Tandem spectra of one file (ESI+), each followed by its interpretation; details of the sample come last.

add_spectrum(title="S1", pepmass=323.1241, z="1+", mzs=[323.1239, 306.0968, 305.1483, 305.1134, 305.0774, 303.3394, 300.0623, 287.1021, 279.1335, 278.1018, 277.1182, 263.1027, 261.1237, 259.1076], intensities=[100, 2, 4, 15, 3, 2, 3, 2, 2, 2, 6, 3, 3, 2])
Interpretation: The ion is C15H19N2O6+. Confidence 1.00. Elutes at 93 s.
Annotated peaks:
323.1239: C15H19N2O6+ (precursor)
306.0968: C15H16NO6+ (loss of NH3)
305.1134: C15H17N2O5+ (loss of H2O)
277.1182: C14H17N2O4+ (loss of CH2O2)
263.1027: C13H15N2O4+ (loss of C2H4O2)
261.1237: C14H17N2O3+ (loss of CH2O3)
259.1076: C14H15N2O3+ (loss of CH2O2 + H2O)

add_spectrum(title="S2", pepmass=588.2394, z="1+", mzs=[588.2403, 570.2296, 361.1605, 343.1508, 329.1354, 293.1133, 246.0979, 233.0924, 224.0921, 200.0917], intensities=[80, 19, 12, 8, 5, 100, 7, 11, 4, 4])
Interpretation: Ion C27H35FN7O5S+; neutral C27H34FN7O5S, RDBE 14; structure open. Elutes at 95 s.
Annotated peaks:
588.2403: C27H35FN7O5S+ (precursor)
570.2296: C27H33FN7O4S+ (loss of H2O)
233.0924: C12H13N2O3+

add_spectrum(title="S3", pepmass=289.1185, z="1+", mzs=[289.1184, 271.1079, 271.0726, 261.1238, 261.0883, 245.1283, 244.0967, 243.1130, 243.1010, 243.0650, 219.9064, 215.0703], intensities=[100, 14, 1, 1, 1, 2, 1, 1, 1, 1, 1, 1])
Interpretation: The ion is C15H17N2O4+. Confidence 1.00. Elutes at 96 s.
Annotated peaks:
289.1184: C15H17N2O4+ (precursor)
271.1079: C15H15N2O3+ (loss of H2O)
261.1238: C14H17N2O3+ (loss of CO)
261.0883: C13H13N2O4+ (loss of C2H4)
245.1283: C14H17N2O2+ (loss of CO2)
244.0967: C14H14NO3+ (loss of CH3NO)
243.1130: C14H15N2O2+ (loss of CH2O2)
243.0650: C14H11O4+ (loss of CH6N2)
215.0703: C13H11O3+ (loss of C2H6N2O)

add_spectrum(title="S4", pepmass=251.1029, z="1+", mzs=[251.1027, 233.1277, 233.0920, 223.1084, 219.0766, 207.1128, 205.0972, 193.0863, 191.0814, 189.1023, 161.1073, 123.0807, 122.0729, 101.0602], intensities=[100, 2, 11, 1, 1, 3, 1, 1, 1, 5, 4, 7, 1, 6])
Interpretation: The ion is C12H15N2O4+. Confidence 1.00. Elutes at 96 s.
Annotated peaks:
251.1027: C12H15N2O4+ (precursor)
233.0920: C12H13N2O3+ (loss of H2O)
223.1084: C11H15N2O3+ (loss of CO)
219.0766: C11H11N2O3+ (loss of CH4O)
207.1128: C11H15N2O2+ (loss of CO2)
205.0972: C11H13N2O2+ (loss of CH2O2)
193.0863: C11H13O3+ (loss of CH2N2O)
191.0814: C10H11N2O2+ (loss of C2H4O2)
189.1023: C11H13N2O+ (loss of CH2O3)
161.1073: C10H13N2+ (loss of C2H2O4)
123.0807: C8H11O+
101.0602: C5H9O2+

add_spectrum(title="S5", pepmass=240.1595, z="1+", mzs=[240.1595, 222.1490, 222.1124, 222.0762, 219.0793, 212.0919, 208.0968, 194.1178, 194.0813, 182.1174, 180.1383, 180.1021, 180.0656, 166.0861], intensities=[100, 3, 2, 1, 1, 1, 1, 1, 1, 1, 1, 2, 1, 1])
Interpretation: The ion is C13H22NO3+. Confidence 1.00. Elutes at 98 s.
Annotated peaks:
240.1595: C13H22NO3+ (precursor)
222.1490: C13H20NO2+ (loss of H2O)
194.1178: C11H16NO2+ (loss of C2H6O)
182.1174: C10H16NO2+ (loss of C3H6O)
180.1383: C11H18NO+ (loss of C2H4O2)
180.1021: C10H14NO2+ (loss of C3H8O)
166.0861: C9H12NO2+ (loss of C4H10O)

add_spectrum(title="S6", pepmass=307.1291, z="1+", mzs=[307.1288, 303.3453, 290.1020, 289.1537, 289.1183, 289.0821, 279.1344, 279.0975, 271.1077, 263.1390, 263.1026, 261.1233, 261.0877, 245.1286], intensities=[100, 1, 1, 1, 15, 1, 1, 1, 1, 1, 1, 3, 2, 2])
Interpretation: The ion is C15H19N2O5+. Confidence 0.99. Elutes at 99 s.
Annotated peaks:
307.1288: C15H19N2O5+ (precursor)
290.1020: C15H16NO5+ (loss of NH3)
289.1183: C15H17N2O4+ (loss of H2O)
279.1344: C14H19N2O4+ (loss of CO)
279.0975: C13H15N2O5+ (loss of C2H4)
271.1077: C15H15N2O3+ (loss of 2 H2O)
263.1390: C14H19N2O3+ (loss of CO2)
263.1026: C13H15N2O4+ (loss of C2H4O)
261.1233: C14H17N2O3+ (loss of CH2O2)
261.0877: C13H13N2O4+ (loss of C2H6O)
245.1286: C14H17N2O2+ (loss of CH2O3)

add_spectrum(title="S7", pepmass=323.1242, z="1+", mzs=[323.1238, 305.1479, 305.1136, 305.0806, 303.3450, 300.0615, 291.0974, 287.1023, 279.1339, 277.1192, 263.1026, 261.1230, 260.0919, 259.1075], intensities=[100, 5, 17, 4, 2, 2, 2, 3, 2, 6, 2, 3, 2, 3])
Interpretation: The ion is C15H19N2O6+. Confidence 0.99. Elutes at 100 s.
Annotated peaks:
323.1238: C15H19N2O6+ (precursor)
305.1136: C15H17N2O5+ (loss of H2O)
291.0974: C14H15N2O5+ (loss of CH4O)
287.1023: C15H15N2O4+ (loss of 2 H2O)
279.1339: C14H19N2O4+ (loss of CO2)
277.1192: C14H17N2O4+ (loss of CH2O2)
263.1026: C13H15N2O4+ (loss of C2H4O2)
261.1230: C14H17N2O3+ (loss of CH2O3)
260.0919: C14H14NO4+ (loss of CH5NO2)
259.1075: C14H15N2O3+ (loss of CH2O2 + H2O)

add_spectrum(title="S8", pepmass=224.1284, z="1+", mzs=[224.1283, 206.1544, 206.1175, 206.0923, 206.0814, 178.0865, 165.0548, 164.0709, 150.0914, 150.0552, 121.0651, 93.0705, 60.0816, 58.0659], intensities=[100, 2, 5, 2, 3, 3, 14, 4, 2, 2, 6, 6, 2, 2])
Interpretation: The ion is C12H18NO3+. Confidence 0.99. Elutes at 100 s.
Annotated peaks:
224.1283: C12H18NO3+ (precursor)
206.1175: C12H16NO2+ (loss of H2O)
178.0865: C10H12NO2+ (loss of C2H6O)
165.0548: C9H9O3+ (loss of C3H9N)
164.0709: C9H10NO2+ (loss of C3H8O)
150.0914: C9H12NO+ (loss of C3H6O2)
150.0552: C8H8NO2+ (loss of C4H10O)
121.0651: C8H9O+
93.0705: C7H9+
60.0816: C3H10N+
58.0659: C3H8N+

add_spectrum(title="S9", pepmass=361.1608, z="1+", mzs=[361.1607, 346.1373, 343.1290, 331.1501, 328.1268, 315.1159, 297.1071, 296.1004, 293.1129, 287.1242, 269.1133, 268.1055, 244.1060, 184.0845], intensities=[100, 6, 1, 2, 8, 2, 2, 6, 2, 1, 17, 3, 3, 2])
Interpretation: Likely formula C15H24N2O8 ([M+H]+, ion C15H25N2O8+). Class: Carboxylic acids and derivatives. Confidence 0.97. Elutes at 100 s.
Annotated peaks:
361.1607: C15H25N2O8+ (precursor)
346.1373: C14H22N2O8+•
331.1501: C14H23N2O7+ (loss of CH2O)
328.1268: C14H20N2O7+•
296.1004: C13H16N2O6+•
293.1129: C14H17N2O5+ (loss of CH8O3)
287.1242: C12H19N2O6+ (loss of C3H6O2)
269.1133: C12H17N2O5+ (loss of C3H8O3)
268.1055: C12H16N2O5+•
244.1060: C10H16N2O5+•

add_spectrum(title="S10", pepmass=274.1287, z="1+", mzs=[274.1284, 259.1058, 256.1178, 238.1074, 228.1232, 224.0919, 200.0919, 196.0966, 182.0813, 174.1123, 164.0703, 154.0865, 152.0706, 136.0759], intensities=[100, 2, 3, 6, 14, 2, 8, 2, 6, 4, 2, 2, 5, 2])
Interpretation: The ion is C12H20NO6+. Class: Carboxylic acids and derivatives. Confidence 1.00. Elutes at 103 s.
Annotated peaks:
274.1284: C12H20NO6+ (precursor)
259.1058: C11H17NO6+•
256.1178: C12H18NO5+ (loss of H2O)
238.1074: C12H16NO4+ (loss of 2 H2O)
228.1232: C11H18NO4+ (loss of CH2O2)
224.0919: C11H14NO4+ (loss of CH6O2)
200.0919: C9H14NO4+ (loss of C3H6O2)
196.0966: C10H14NO3+ (loss of C2H6O3)
182.0813: C9H12NO3+ (loss of C3H8O3)
174.1123: C8H16NO3+
164.0703: C9H10NO2+
154.0865: C8H12NO2+
152.0706: C8H10NO2+
136.0759: C8H10NO+

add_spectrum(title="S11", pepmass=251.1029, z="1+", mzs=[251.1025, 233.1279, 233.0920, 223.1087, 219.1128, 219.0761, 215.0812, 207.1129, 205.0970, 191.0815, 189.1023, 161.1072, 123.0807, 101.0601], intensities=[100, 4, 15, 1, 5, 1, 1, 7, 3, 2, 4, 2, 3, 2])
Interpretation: The ion is C12H15N2O4+. Confidence 1.00. Elutes at 103 s.
Annotated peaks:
251.1025: C12H15N2O4+ (precursor)
233.0920: C12H13N2O3+ (loss of H2O)
223.1087: C11H15N2O3+ (loss of CO)
219.0761: C11H11N2O3+ (loss of CH4O)
215.0812: C12H11N2O2+ (loss of 2 H2O)
207.1129: C11H15N2O2+ (loss of CO2)
205.0970: C11H13N2O2+ (loss of CH2O2)
191.0815: C10H11N2O2+ (loss of C2H4O2)
189.1023: C11H13N2O+ (loss of CH2O3)
161.1072: C10H13N2+ (loss of C2H2O4)
123.0807: C8H11O+
101.0601: C5H9O2+

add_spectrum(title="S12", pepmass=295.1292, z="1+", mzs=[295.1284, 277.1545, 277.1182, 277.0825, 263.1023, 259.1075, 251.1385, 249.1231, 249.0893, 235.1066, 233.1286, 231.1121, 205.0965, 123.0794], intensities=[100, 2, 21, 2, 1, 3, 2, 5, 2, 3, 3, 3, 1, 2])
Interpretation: The ion is C14H19N2O5+. Confidence 1.00. Elutes at 104 s.
Annotated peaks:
295.1284: C14H19N2O5+ (precursor)
277.1182: C14H17N2O4+ (loss of H2O)
263.1023: C13H15N2O4+ (loss of CH4O)
259.1075: C14H15N2O3+ (loss of 2 H2O)
249.1231: C13H17N2O3+ (loss of CH2O2)
233.1286: C13H17N2O2+ (loss of CH2O3)

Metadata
Listed for the study as a whole: Synechococcus, environmental samples
Acquired on: Orbitrap QExactive HF
Preparation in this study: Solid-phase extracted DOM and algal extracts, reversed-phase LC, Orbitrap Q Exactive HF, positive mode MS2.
Material: mixture of algal extract and marine DOM
Data set: DOM Interlab-LCMS 2021 - lab15
Keywords: DOM, Interlab Study
